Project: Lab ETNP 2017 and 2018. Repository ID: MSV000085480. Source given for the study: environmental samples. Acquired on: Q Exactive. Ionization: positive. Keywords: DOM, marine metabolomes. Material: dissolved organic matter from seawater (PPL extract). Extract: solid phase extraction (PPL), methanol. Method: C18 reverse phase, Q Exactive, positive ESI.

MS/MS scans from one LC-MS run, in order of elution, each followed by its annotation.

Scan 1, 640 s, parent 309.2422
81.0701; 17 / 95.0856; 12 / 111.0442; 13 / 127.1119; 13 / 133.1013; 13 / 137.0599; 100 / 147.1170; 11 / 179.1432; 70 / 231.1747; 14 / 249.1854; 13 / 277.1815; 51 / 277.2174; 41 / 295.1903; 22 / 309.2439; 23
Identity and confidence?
Composition C19H33O3+; not identified further.
Annotated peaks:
81.0701 C6H9+
95.0856 C7H11+
111.0442 C6H7O2+
127.1119 C8H15O+
133.1013 C10H13+
137.0599 C8H9O2+
147.1170 C11H15+
179.1432 C12H19O+
231.1747 C16H23O+ (C3H10O2 lost)
249.1854 C16H25O2+ (C3H8O lost)
277.2174 C18H29O2+ (CH4O lost)
309.2439 C19H33O3+ precursor

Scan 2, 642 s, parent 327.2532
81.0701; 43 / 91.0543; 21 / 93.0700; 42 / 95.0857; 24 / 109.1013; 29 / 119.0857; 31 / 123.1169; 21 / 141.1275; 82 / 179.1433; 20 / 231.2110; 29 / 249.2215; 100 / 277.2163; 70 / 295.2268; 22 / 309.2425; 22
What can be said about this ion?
C19H35O4+; most likely C19H34O4 as [M+H]+. No structure assigned.
Annotated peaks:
81.0701 C6H9+
91.0543 C7H7+
93.0700 C7H9+
95.0857 C7H11+
109.1013 C8H13+
119.0857 C9H11+
123.1169 C9H15+
141.1275 C9H17O+
179.1433 C12H19O+
231.2110 C17H27+ (C2H8O4 lost)
249.2215 C17H29O+ (C2H6O3 lost)
277.2163 C18H29O2+ (CH6O2 lost)
295.2268 C18H31O3+ (CH4O lost)
309.2425 C19H33O3+ (H2O lost)

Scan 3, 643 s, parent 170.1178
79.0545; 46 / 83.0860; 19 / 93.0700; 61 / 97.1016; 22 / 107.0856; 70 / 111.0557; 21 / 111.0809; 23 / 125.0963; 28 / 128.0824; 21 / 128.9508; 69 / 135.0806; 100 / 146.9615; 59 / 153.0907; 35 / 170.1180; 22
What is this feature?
Composition C9H16NO2+; not identified further.
Annotated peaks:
79.0545 C6H7+ (C3H9NO2 lost)
83.0860 C6H11+ (C3H5NO2 lost)
93.0700 C7H9+ (C2H7NO2 lost)
97.1016 C7H13+ (C2H3NO2 lost)
107.0856 C8H11+ (CH5NO2 lost)
111.0809 C7H11O+ (C2H5NO lost)
125.0963 C8H13O+ (CH3NO lost)
135.0806 C9H11O+ (H2O + NH3 lost)
153.0907 C9H13O2+ (NH3 lost)
170.1180 C9H16NO2+ precursor

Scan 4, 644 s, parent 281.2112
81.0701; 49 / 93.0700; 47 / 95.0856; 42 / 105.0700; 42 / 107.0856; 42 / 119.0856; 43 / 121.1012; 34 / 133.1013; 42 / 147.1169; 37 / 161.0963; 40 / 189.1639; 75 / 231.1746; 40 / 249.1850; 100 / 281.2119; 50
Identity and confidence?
Composition C17H29O3+; not identified further.
Annotated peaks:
81.0701 C6H9+
93.0700 C7H9+
95.0856 C7H11+
105.0700 C8H9+
107.0856 C8H11+
119.0856 C9H11+
121.1012 C9H13+
133.1013 C10H13+
147.1169 C11H15+
189.1639 C14H21+ (C3H8O3 lost)
231.1746 C16H23O+ (CH6O2 lost)
249.1850 C16H25O2+ (CH4O lost)
281.2119 C17H29O3+ precursor

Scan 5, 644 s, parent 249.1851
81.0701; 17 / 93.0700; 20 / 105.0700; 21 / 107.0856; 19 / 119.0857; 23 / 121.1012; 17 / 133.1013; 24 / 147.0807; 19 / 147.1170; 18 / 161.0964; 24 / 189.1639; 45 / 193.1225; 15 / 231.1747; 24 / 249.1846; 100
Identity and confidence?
Composition C16H25O2+; not identified further.
Annotated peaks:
81.0701 C6H9+
93.0700 C7H9+
105.0700 C8H9+
107.0856 C8H11+
119.0857 C9H11+
121.1012 C9H13+
133.1013 C10H13+
147.0807 C10H11O+
147.1170 C11H15+
161.0964 C11H13O+ (C5H12O lost)
189.1639 C14H21+ (C2H4O2 lost)
193.1225 C12H17O2+ (C4H8 lost)
231.1747 C16H23O+ (H2O lost)
249.1846 C16H25O2+ precursor
